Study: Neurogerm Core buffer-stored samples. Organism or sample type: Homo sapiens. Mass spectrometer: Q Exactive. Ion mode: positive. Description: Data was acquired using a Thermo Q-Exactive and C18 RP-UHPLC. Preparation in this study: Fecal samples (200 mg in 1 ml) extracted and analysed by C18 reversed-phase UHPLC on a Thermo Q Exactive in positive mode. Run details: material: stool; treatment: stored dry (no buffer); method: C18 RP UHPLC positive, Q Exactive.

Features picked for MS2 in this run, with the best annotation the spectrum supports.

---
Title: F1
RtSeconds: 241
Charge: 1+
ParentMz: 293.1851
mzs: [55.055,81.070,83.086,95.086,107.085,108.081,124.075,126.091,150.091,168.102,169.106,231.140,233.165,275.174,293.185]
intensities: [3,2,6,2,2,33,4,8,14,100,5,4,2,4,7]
The ion is C16H25N2O3+.
Peaks: m/z 83.086 C6H11+; m/z 108.081 C7H10N+; m/z 124.075 C7H10NO+; m/z 126.091 C7H12NO+; m/z 150.091 C9H12NO+; m/z 168.102 C9H14NO2+; m/z 275.174 C16H23N2O2+; m/z 293.185 precursor

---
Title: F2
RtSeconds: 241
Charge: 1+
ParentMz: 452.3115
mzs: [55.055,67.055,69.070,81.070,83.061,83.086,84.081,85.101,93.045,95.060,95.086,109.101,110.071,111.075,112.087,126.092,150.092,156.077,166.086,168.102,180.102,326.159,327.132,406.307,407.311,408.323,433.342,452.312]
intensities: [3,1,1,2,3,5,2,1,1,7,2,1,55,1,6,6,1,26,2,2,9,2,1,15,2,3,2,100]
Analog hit: FA 18:2 amide of histidine | [M+H]+ | delta +34.0055 | +H2O2. Ion C24H42N3O5+, neutral C24H41N3O5. The link is tentative.
Peaks: m/z 81.070 C6H9+; m/z 83.061 C4H7N2+; m/z 93.045 C5H5N2+; m/z 95.060 C5H7N2+; m/z 95.086 C7H11+; m/z 110.071 C5H8N3+; m/z 112.087 C5H10N3+; m/z 156.077 C6H10N3O2+; m/z 406.307 C23H40N3O3+; m/z 452.312 precursor

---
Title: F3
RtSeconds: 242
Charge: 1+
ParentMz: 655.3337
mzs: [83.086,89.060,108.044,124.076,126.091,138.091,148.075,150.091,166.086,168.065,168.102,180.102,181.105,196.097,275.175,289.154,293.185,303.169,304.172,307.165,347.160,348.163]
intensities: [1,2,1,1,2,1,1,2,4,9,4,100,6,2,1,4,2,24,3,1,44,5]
No annotation.

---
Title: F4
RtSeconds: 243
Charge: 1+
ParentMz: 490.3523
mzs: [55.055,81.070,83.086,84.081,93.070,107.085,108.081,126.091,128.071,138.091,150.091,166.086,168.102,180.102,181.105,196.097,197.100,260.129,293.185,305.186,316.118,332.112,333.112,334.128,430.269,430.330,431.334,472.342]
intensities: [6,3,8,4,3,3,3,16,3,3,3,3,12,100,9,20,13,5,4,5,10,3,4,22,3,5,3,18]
Tentative composition C29H48NO5+.
Peaks: m/z 55.055 C4H7+; m/z 83.086 C6H11+; m/z 126.091 C7H12NO+; m/z 168.102 C9H14NO2+; m/z 180.102 C10H14NO2+; m/z 196.097 C10H14NO3+; m/z 260.129 C15H18NO3+; m/z 430.330 C27H44NO3+; m/z 472.342 C29H46NO4+

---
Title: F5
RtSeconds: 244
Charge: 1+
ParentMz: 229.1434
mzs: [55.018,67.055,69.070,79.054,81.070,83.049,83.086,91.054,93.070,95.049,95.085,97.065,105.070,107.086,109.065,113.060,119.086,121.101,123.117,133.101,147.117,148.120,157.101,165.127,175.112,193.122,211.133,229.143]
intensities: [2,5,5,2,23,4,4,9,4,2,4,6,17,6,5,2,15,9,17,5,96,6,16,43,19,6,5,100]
[M+H]+ of C12H20O4. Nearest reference: FA 12:2;O2; the fit is partial. Compound class: fatty acid.
Peaks: m/z 55.018 C3H3O+; m/z 67.055 C5H7+; m/z 69.070 C5H9+; m/z 79.054 C6H7+; m/z 81.070 C6H9+; m/z 83.049 C5H7O+; m/z 83.086 C6H11+; m/z 91.054 C7H7+; m/z 93.070 C7H9+; m/z 95.049 C6H7O+; m/z 95.085 C7H11+; m/z 97.065 C6H9O+; m/z 105.070 C8H9+; m/z 107.086 C8H11+; m/z 109.065 C7H9O+; m/z 113.060 C6H9O2+; m/z 119.086 C9H11+; m/z 121.101 C9H13+; m/z 123.117 C9H15+; m/z 133.101 C10H13+; m/z 147.117 C11H15+; m/z 157.101 C12H13+; m/z 165.127 C11H17O+; m/z 175.112 C12H15O+; m/z 193.122 C12H17O2+; m/z 229.143 precursor

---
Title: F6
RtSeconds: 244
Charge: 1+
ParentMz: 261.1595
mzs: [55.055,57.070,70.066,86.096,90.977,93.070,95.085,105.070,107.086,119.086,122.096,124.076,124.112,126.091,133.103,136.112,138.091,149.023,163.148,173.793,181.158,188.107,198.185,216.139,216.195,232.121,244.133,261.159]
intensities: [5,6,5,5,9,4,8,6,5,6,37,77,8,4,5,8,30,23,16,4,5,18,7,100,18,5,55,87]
The ion is C15H21N2O2+.
Peaks: m/z 55.055 C4H7+; m/z 57.070 C4H9+; m/z 70.066 C4H8N+; m/z 86.096 C5H12N+; m/z 93.070 C7H9+; m/z 95.085 C7H11+; m/z 105.070 C8H9+; m/z 107.086 C8H11+; m/z 119.086 C9H11+; m/z 122.096 C8H12N+; m/z 124.076 C7H10NO+; m/z 124.112 C8H14N+; m/z 126.091 C7H12NO+; m/z 136.112 C9H14N+; m/z 138.091 C8H12NO+; m/z 163.148 C12H19+; m/z 188.107 C12H14NO+; m/z 216.139 C14H18NO+; m/z 244.133 C15H18NO2+; m/z 261.159 precursor

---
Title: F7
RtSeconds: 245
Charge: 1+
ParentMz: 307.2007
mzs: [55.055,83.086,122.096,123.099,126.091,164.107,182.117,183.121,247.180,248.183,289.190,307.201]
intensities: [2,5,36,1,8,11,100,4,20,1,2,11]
Tentative composition C17H27N2O3+.
Peaks: m/z 83.086 C6H11+; m/z 122.096 C8H12N+; m/z 126.091 C7H12NO+; m/z 164.107 C10H14NO+; m/z 182.117 C10H16NO2+; m/z 247.180 C15H23N2O+; m/z 307.201 precursor

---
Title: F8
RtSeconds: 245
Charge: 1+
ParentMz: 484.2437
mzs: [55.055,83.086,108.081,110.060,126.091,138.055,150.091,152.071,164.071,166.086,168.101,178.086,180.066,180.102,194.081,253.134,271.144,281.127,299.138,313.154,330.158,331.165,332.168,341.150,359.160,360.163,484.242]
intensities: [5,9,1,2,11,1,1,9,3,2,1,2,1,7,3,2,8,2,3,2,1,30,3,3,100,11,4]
The ion is C26H34N3O6+. Likely class: Tetrapyrroles and derivatives.
Peaks: m/z 55.055 C4H7+; m/z 83.086 C6H11+; m/z 126.091 C7H12NO+; m/z 152.071 C8H10NO2+; m/z 180.102 C10H14NO2+; m/z 271.144 C16H19N2O2+; m/z 331.165 C18H23N2O4+; m/z 359.160 C19H23N2O5+; m/z 484.242 precursor

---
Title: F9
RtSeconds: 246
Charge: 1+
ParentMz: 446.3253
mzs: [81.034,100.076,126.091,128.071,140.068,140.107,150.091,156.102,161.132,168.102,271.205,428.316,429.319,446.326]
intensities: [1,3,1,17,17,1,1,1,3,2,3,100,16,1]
The ion is C27H44NO4+. Likely class: Steroids and steroid derivatives.
Peaks: m/z 128.071 C6H10NO2+; m/z 428.316 C27H42NO3+; m/z 446.326 precursor

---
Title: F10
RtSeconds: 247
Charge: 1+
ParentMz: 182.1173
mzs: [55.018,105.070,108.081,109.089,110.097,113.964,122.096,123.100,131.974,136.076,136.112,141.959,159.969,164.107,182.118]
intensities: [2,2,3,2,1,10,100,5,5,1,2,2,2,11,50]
The ion is C10H16NO2+. Possibly an in-source product of F7.
Peaks: m/z 122.096 C8H12N+; m/z 164.107 C10H14NO+; m/z 182.118 precursor

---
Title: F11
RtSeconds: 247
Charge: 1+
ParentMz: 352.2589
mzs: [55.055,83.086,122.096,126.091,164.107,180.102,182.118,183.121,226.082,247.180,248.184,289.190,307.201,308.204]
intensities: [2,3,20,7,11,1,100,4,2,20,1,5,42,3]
Tentative composition C19H34N3O3+.
Peaks: m/z 122.096 C8H12N+; m/z 126.091 C7H12NO+; m/z 164.107 C10H14NO+; m/z 182.118 C10H16NO2+; m/z 247.180 C15H23N2O+; m/z 289.190 C17H25N2O2+; m/z 307.201 C17H27N2O3+

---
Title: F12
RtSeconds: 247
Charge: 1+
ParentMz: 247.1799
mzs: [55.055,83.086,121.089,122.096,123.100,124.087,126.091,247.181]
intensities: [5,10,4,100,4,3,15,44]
The ion is C15H23N2O+.
Peaks: m/z 55.055 C4H7+; m/z 83.086 C6H11+; m/z 122.096 C8H12N+; m/z 126.091 C7H12NO+; m/z 247.181 precursor
